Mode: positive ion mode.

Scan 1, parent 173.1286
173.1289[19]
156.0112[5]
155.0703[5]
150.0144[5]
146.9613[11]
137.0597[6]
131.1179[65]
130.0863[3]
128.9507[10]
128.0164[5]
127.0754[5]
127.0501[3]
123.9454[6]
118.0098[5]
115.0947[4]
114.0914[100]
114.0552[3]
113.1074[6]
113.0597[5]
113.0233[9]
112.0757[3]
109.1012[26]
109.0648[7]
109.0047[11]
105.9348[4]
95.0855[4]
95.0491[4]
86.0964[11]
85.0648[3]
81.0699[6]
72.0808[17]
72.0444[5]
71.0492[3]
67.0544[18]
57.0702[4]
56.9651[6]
Likely formula C8H16N2O2 ([M+H]+, ion C8H17N2O2+). Class: Carboxylic acids and derivatives. Retention time: 28 s.
Possible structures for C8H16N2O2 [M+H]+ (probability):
- N-(4-acetamidobutyl)acetamide, CC(=O)NCCCCNC(C)=O, p=0.30
- not listed, p=0.70
Peaks:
- 173.1289 precursor
- 131.1179 C6H15N2O+ (loss of C2H2O)
- 127.0754 C7H11O2+ (loss of CH6N2)
- 114.0914 C6H12NO+ (loss of C2H5NO)
- 113.1074 C6H13N2+ (loss of C2H4O2)
- 113.0597 C6H9O2+ (loss of C2H8N2)
- 109.0648 C7H9O+ (loss of CH8N2O)
- 86.0964 C5H12N+ (loss of C3H5NO2)
- 81.0699 C6H9+ (loss of C2H8N2O2)
- 72.0808 C4H10N+
- 72.0444 C3H6NO+
- 67.0544 C5H7+

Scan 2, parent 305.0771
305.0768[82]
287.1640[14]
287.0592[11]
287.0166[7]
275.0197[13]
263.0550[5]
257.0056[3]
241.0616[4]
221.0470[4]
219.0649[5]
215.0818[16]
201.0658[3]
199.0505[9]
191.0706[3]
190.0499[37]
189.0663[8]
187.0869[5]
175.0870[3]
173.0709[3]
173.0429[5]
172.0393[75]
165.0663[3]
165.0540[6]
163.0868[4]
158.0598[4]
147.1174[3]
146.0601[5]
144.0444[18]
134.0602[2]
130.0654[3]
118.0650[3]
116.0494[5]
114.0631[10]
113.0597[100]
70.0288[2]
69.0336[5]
Likely formula C14H12N2O6 ([M+H]+, ion C14H13N2O6+). Retention time: 77 s.
Peaks:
- 305.0768 precursor
- 263.0550 C13H11O6+ (loss of CH2N2)
- 241.0616 C13H9N2O3+ (loss of CH2O2 + H2O)
- 219.0649 C12H11O4+ (loss of C2H2N2O2)
- 215.0818 C12H11N2O2+ (loss of C2H2O4)
- 199.0505 C11H7N2O2+
- 190.0499 C10H8NO3+
- 189.0663 C10H9N2O2+
- 187.0869 C11H11N2O+
- 172.0393 C10H6NO2+
- 165.0540 C9H9O3+
- 146.0601 C9H8NO+
- 144.0444 C9H6NO+
- 116.0494 C8H6N+
- 113.0597 C6H9O2+
- 69.0336 C4H5O+

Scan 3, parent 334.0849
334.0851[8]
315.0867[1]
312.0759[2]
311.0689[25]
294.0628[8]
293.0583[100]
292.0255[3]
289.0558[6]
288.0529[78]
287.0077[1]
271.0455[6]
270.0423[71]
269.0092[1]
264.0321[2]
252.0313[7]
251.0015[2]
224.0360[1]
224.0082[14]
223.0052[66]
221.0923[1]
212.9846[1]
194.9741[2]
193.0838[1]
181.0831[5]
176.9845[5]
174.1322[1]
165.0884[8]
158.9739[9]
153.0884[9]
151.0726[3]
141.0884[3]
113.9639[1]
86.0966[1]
Not annotated. Retention time: 134 s.

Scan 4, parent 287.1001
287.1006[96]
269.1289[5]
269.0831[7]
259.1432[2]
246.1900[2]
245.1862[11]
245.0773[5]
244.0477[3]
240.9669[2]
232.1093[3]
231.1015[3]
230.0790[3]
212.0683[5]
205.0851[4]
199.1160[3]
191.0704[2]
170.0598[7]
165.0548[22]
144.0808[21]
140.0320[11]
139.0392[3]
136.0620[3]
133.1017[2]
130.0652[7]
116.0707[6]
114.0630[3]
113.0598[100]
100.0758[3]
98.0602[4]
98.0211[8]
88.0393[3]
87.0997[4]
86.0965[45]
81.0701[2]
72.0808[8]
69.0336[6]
Likely formula C13H16N2O4 ([M+Na]+, ion C13H16N2NaO4+). Class: Carboxylic acids and derivatives. Retention time: 153 s.
Possible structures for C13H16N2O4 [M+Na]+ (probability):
- 2-[[(2S)-2-acetamido-3-phenylpropanoyl]amino]acetic acid, CC(=O)NC(Cc1ccccc1)C(=O)NCC(=O)O, p=0.13
- not listed, p=0.87
Peaks:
- 287.1006 precursor
- 212.0683 C11H11NNaO2+ (loss of C2H5NO2)
- 170.0598 C11H8NO+
- 165.0548 C9H9O3+
- 144.0808 C10H10N+
- 140.0320 C4H7NNaO3+
- 130.0652 C9H8N+
- 116.0707 C5H10NO2+
- 113.0598 C6H9O2+
- 98.0211 C2H5NNaO2+
- 86.0965 C5H12N+
- 72.0808 C4H10N+
- 69.0336 C4H5O+

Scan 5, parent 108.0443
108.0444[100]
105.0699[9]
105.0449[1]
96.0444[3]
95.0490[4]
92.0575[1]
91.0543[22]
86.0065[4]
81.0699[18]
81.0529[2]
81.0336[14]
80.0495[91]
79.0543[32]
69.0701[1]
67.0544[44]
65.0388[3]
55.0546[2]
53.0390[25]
Ion formula C6H6NO+; adduct and structure open. Retention time: 165 s.
Peaks:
- 108.0444 precursor
- 81.0336 C5H5O+ (loss of HCN)
- 80.0495 C5H6N+ (loss of CO)
- 53.0390 C4H5+ (loss of C2HNO)

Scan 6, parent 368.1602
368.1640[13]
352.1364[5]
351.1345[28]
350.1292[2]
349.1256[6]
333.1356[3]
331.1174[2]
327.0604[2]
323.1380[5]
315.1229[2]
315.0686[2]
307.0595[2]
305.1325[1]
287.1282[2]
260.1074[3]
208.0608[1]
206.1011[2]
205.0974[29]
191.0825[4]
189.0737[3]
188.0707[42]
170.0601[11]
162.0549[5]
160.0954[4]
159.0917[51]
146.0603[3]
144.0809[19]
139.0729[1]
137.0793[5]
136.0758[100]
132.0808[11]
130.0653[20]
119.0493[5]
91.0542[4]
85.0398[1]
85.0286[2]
Likely formula C20H21N3O4 ([M+H]+, ion C20H22N3O4+). Class: Carboxylic acids and derivatives. Retention time: 165 s.
Possible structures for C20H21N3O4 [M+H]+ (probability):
- YW dipeptide, NC(Cc1ccc(O)cc1)C(=O)NC(Cc1c[nH]c2ccccc12)C(=O)O, p=0.50
- Tryptophyltyrosine, NC(Cc1c[nH]c2ccccc12)C(=O)NC(Cc1ccc(O)cc1)C(=O)O, p=0.09
- NC(Cc1ccc(O)cc1)C(=O)OC(=O)C(N)Cc1c[nH]c2ccccc12, p=0.07
- NC(Cc1ccc(OC(=O)C(N)Cc2c[nH]c3ccccc23)cc1)C(=O)O, p=0.03
- not listed, p=0.31
Peaks:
- 368.1640 precursor
- 351.1345 C20H19N2O4+ (loss of NH3)
- 323.1380 C19H19N2O3+ (loss of CH3NO)
- 205.0974 C11H13N2O2+
- 188.0707 C11H10NO2+
- 170.0601 C11H8NO+
- 162.0549 C9H8NO2+
- 159.0917 C10H11N2+
- 144.0809 C10H10N+
- 136.0758 C8H10NO+
- 132.0808 C9H10N+
- 130.0653 C9H8N+
- 119.0493 C8H7O+

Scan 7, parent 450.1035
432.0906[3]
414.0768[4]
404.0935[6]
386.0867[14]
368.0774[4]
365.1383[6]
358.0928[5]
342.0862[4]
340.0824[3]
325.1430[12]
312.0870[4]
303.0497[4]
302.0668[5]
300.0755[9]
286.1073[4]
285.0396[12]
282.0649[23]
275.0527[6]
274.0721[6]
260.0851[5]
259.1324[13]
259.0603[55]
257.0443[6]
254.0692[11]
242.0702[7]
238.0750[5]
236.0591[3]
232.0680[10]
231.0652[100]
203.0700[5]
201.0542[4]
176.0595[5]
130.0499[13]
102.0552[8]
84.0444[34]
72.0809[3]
Likely formula C20H19NO11 ([M+H]+, ion C20H20NO11+). Class: Carboxylic acids and derivatives. Retention time: 168 s.
Peaks:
- 386.0867 C19H16NO8+ (loss of CH2O2 + H2O)
- 358.0928 C18H16NO7+ (loss of C2H4O4)
- 312.0870 C17H14NO5+
- 302.0668 C15H12NO6+
- 285.0396 C15H9O6+
- 274.0721 C14H12NO5+
- 259.0603 C14H11O5+
- 257.0443 C14H9O5+
- 231.0652 C13H11O4+
- 203.0700 C12H11O3+
- 201.0542 C12H9O3+
- 130.0499 C5H8NO3+
- 102.0552 C4H8NO2+
- 84.0444 C4H6NO+

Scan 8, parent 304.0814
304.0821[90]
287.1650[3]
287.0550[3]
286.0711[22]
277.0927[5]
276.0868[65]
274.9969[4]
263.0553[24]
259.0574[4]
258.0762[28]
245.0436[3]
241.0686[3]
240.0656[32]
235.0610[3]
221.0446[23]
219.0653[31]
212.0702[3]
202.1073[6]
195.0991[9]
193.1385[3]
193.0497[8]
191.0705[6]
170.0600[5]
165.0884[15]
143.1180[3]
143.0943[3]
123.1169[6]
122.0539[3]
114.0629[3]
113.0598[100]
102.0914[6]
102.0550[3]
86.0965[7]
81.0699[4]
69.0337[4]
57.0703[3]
Ion formula C15H14NO6+; adduct and structure open. Retention time: 180 s.
Peaks:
- 304.0821 precursor
- 286.0711 C15H12NO5+ (loss of H2O)
- 276.0868 C14H14NO5+ (loss of CO)
- 263.0553 C13H11O6+ (loss of C2H3N)
- 258.0762 C14H12NO4+ (loss of CH2O2)
- 240.0656 C14H10NO3+ (loss of CH2O2 + H2O)
- 221.0446 C11H9O5+ (loss of C4H5NO)
- 219.0653 C12H11O4+ (loss of C3H3NO2)
- 193.0497 C10H9O4+
- 191.0705 C11H11O3+
- 170.0600 C11H8NO+
- 113.0598 C6H9O2+
- 81.0699 C6H9+
- 69.0337 C4H5O+

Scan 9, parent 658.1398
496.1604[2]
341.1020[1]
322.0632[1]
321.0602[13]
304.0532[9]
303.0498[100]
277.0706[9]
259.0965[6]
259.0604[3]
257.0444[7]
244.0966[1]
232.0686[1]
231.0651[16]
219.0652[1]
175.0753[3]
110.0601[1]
Best ion formula, uncertain: C30H28NO16+. Another ion of the same compound would help confirm this. Retention time: 208 s.
Peaks:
- 321.0602 C15H13O8+
- 303.0498 C15H11O7+
- 277.0706 C14H13O6+
- 259.0965 C15H15O4+
- 257.0444 C14H9O5+
- 231.0651 C13H11O4+

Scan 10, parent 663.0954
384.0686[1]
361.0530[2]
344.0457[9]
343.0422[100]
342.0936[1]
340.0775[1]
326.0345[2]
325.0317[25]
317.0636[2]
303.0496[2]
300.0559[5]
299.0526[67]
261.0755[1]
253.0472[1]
Ion formula C30H24NaO16+; adduct and structure open. Retention time: 209 s.
Peaks:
- 343.0422 C15H12NaO8+
- 325.0317 C15H10NaO7+
- 299.0526 C14H12NaO6+

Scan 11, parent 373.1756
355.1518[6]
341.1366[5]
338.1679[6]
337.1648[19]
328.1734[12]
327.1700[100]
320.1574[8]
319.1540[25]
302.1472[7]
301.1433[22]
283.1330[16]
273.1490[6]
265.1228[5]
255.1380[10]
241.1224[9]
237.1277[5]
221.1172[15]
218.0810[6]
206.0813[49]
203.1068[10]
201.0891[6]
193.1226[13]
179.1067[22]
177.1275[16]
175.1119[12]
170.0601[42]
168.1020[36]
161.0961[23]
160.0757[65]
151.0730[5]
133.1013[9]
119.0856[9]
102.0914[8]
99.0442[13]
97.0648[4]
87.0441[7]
Likely formula C20H24N2O5 ([M+H]+, ion C20H25N2O5+). Retention time: 216 s.
Peaks:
- 327.1700 C19H23N2O3+ (loss of CH2O2)
- 319.1540 C18H23O5+ (loss of C2H2N2)
- 301.1433 C18H21O4+ (loss of C2H4N2O)
- 283.1330 C18H19O3+ (loss of C2H6N2O2)
- 273.1490 C17H21O3+
- 265.1228 C18H17O2+
- 255.1380 C17H19O2+
- 241.1224 C16H17O2+
- 237.1277 C17H17O+
- 221.1172 C13H17O3+
- 218.0810 C12H12NO3+
- 206.0813 C11H12NO3+
- 203.1068 C13H15O2+
- 193.1226 C12H17O2+
- 179.1067 C11H15O2+
- 177.1275 C12H17O+
- 175.1119 C12H15O+
- 170.0601 C11H8NO+
- 168.1020 C9H14NO2+
- 161.0961 C11H13O+
- 160.0757 C10H10NO+
- 133.1013 C10H13+
- 119.0856 C9H11+
- 102.0914 C5H12NO+
- 99.0442 C5H7O2+
- 97.0648 C6H9O+
- 87.0441 C4H7O2+

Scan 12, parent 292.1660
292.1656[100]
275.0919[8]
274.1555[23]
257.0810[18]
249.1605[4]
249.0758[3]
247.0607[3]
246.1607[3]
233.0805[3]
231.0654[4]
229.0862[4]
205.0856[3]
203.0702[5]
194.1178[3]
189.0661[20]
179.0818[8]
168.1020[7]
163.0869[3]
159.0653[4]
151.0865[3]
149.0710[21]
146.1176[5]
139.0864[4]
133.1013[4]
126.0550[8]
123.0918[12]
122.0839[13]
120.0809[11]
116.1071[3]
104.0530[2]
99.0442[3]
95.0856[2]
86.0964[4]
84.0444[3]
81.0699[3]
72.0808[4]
Ion C15H22N3O3+; neutral C15H21N3O3, RDBE 7; structure open. Retention time: 224 s.
Peaks:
- 292.1656 precursor
- 274.1555 C15H20N3O2+ (loss of H2O)
- 249.1605 C14H21N2O2+ (loss of HNCO)
- 246.1607 C14H20N3O+ (loss of CH2O2)
- 205.0856 C12H13O3+ (loss of C3H9N3)
- 203.0702 C12H11O3+ (loss of C3H11N3)
- 194.1178 C11H16NO2+ (loss of C4H6N2O)
- 189.0661 C10H9N2O2+
- 179.0818 C9H11N2O2+
- 168.1020 C9H14NO2+
- 163.0869 C9H11N2O+
- 151.0865 C8H11N2O+
- 149.0710 C8H9N2O+
- 146.1176 C7H16NO2+
- 139.0864 C7H11N2O+
- 133.1013 C10H13+
- 126.0550 C6H8NO2+
- 123.0918 C7H11N2+
- 122.0839 C7H10N2+•
- 120.0809 C8H10N+
- 116.1071 C6H14NO+
- 99.0442 C5H7O2+
- 95.0856 C7H11+
- 86.0964 C5H12N+
- 84.0444 C4H6NO+
- 81.0699 C6H9+
- 72.0808 C4H10N+

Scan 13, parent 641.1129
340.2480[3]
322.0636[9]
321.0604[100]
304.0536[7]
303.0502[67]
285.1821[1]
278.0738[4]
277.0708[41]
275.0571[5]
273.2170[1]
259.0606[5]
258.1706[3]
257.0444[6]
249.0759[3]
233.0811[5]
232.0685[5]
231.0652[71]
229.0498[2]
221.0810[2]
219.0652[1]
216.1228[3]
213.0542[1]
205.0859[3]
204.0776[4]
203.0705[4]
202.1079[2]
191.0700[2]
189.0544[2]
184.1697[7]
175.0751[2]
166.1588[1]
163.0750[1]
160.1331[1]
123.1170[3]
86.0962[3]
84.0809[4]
Ion formula C30H25O16+; adduct and structure open. Retention time: 227 s.
Peaks:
- 321.0604 C15H13O8+
- 303.0502 C15H11O7+
- 277.0708 C14H13O6+
- 259.0606 C14H11O5+
- 257.0444 C14H9O5+
- 233.0811 C13H13O4+
- 231.0652 C13H11O4+
- 203.0705 C12H11O3+

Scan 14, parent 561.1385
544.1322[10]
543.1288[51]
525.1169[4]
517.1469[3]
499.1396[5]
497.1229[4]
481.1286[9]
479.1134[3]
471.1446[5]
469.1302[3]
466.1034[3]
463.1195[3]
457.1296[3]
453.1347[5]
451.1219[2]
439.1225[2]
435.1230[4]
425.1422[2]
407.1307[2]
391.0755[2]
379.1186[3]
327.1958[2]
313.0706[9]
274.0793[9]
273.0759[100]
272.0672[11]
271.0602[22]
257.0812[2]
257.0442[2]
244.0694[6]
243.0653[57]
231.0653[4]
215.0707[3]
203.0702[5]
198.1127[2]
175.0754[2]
Ion formula C30H25O11+; adduct and structure open. Retention time: 233 s.
Peaks:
- 543.1288 C30H23O10+ (loss of H2O)
- 525.1169 C30H21O9+ (loss of 2 H2O)
- 499.1396 C29H23O8+ (loss of CH2O3)
- 481.1286 C29H21O7+ (loss of CH4O4)
- 471.1446 C28H23O7+ (loss of C2H2O4)
- 453.1347 C28H21O6+
- 313.0706 C17H13O6+
- 273.0759 C15H13O5+
- 272.0672 C15H12O5+•
- 271.0602 C15H11O5+
- 243.0653 C14H11O4+
- 203.0702 C12H11O3+

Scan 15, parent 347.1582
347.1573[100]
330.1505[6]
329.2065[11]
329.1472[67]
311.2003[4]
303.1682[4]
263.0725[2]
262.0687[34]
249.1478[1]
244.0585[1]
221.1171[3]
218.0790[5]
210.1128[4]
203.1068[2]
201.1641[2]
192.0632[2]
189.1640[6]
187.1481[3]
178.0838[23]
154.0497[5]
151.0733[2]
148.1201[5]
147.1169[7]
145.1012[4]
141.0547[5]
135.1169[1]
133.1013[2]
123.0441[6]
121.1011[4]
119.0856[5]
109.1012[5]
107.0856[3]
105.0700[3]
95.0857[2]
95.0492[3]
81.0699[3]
Ion formula C16H24N2NaO5+; adduct and structure open. Another ion of the same compound would help confirm this. Retention time: 238 s.
Peaks:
- 347.1573 precursor
- 329.1472 C16H22N2NaO4+ (loss of H2O)
- 303.1682 C15H24N2NaO3+ (loss of CO2)
- 262.0687 C11H13NNaO5+ (loss of C5H11N)
- 221.1171 C13H17O3+
- 218.0790 C10H13NNaO3+
- 210.1128 C11H16NO3+
- 189.1640 C14H21+
- 187.1481 C14H19+
- 178.0838 C8H13NNaO2+
- 154.0497 C7H8NO3+
- 147.1169 C11H15+
- 145.1012 C11H13+
- 141.0547 C7H9O3+
- 123.0441 C7H7O2+
- 119.0856 C9H11+
- 109.1012 C8H13+
- 105.0700 C8H9+
- 95.0492 C6H7O+
- 81.0699 C6H9+

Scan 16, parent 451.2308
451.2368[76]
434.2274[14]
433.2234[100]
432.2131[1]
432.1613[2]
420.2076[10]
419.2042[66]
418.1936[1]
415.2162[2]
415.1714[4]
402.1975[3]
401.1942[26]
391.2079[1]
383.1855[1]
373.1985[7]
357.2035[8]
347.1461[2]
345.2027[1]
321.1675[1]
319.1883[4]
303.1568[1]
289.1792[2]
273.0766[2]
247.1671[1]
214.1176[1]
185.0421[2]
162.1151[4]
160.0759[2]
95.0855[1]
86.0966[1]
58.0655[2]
No confident match or formula. Retention time: 251 s.

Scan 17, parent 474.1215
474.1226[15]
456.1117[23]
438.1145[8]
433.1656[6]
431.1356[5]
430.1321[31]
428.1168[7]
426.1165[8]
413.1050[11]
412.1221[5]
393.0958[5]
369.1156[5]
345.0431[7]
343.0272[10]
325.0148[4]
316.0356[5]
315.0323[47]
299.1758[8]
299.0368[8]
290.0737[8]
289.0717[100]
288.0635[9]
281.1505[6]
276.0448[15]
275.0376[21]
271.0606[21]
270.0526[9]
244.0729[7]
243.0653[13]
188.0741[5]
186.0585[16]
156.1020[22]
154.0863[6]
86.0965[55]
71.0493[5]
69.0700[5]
Precursor ion composition C23H24NO8S+; no structure assigned. Retention time: 252 s.
Peaks:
- 474.1226 precursor
- 456.1117 C23H22NO7S+ (loss of H2O)
- 430.1321 C22H24NO6S+ (loss of CO2)
- 428.1168 C22H22NO6S+ (loss of CH2O2)
- 413.1050 C22H21O6S+ (loss of CH3NO2)
- 412.1221 C22H22NO5S+ (loss of CH2O3)
- 393.0958 C22H17O7+ (loss of CH7NOS)
- 369.1156 C21H21O4S+
- 345.0431 C17H13O6S+
- 343.0272 C17H11O6S+
- 315.0323 C16H11O5S+
- 299.0368 C16H11O4S+
- 289.0717 C15H13O6+
- 275.0376 C14H11O4S+
- 271.0606 C15H11O5+
- 243.0653 C14H11O4+
- 188.0741 C8H14NO2S+
- 186.0585 C8H12NO2S+
- 156.1020 C8H14NO2+
- 154.0863 C8H12NO2+
- 86.0965 C5H12N+
- 71.0493 C4H7O+
- 69.0700 C5H9+

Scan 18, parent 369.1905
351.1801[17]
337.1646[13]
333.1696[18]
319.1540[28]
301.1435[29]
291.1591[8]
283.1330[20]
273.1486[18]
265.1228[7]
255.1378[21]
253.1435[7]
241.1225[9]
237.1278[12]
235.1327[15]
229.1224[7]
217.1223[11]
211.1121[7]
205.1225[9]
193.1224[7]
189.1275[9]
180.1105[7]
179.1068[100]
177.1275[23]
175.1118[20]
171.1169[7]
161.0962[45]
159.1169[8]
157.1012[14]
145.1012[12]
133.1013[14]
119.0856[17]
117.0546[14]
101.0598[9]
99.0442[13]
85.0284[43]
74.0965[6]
Ion formula C19H29O7+; adduct and structure open. Another ion of the same compound would help confirm this. Retention time: 257 s.
Peaks:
- 351.1801 C19H27O6+ (loss of H2O)
- 337.1646 C18H25O6+ (loss of CH4O)
- 333.1696 C19H25O5+ (loss of 2 H2O)
- 319.1540 C18H23O5+ (loss of CH6O2)
- 301.1435 C18H21O4+ (loss of CH8O3)
- 291.1591 C17H23O4+ (loss of C2H6O3)
- 283.1330 C18H19O3+ (loss of CH10O4)
- 273.1486 C17H21O3+ (loss of C2H8O4)
- 265.1228 C18H17O2+
- 255.1378 C17H19O2+
- 253.1435 C14H21O4+
- 241.1225 C16H17O2+
- 237.1278 C17H17O+
- 235.1327 C14H19O3+
- 217.1223 C14H17O2+
- 205.1225 C13H17O2+
- 193.1224 C12H17O2+
- 189.1275 C13H17O+
- 179.1068 C11H15O2+
- 177.1275 C12H17O+
- 175.1118 C12H15O+
- 171.1169 C13H15+
- 161.0962 C11H13O+
- 159.1169 C12H15+
- 157.1012 C12H13+
- 145.1012 C11H13+
- 133.1013 C10H13+
- 119.0856 C9H11+
- 117.0546 C5H9O3+
- 101.0598 C5H9O2+
- 99.0442 C5H7O2+
- 85.0284 C4H5O2+

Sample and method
Sample origin: Alternaria
Mass spectrometer: Q Exactive
Sample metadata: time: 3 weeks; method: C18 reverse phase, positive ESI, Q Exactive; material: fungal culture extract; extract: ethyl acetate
Data set: Chemical and Genetic Fungal Diversity
Keywords: LCMS, ALTERNARIA
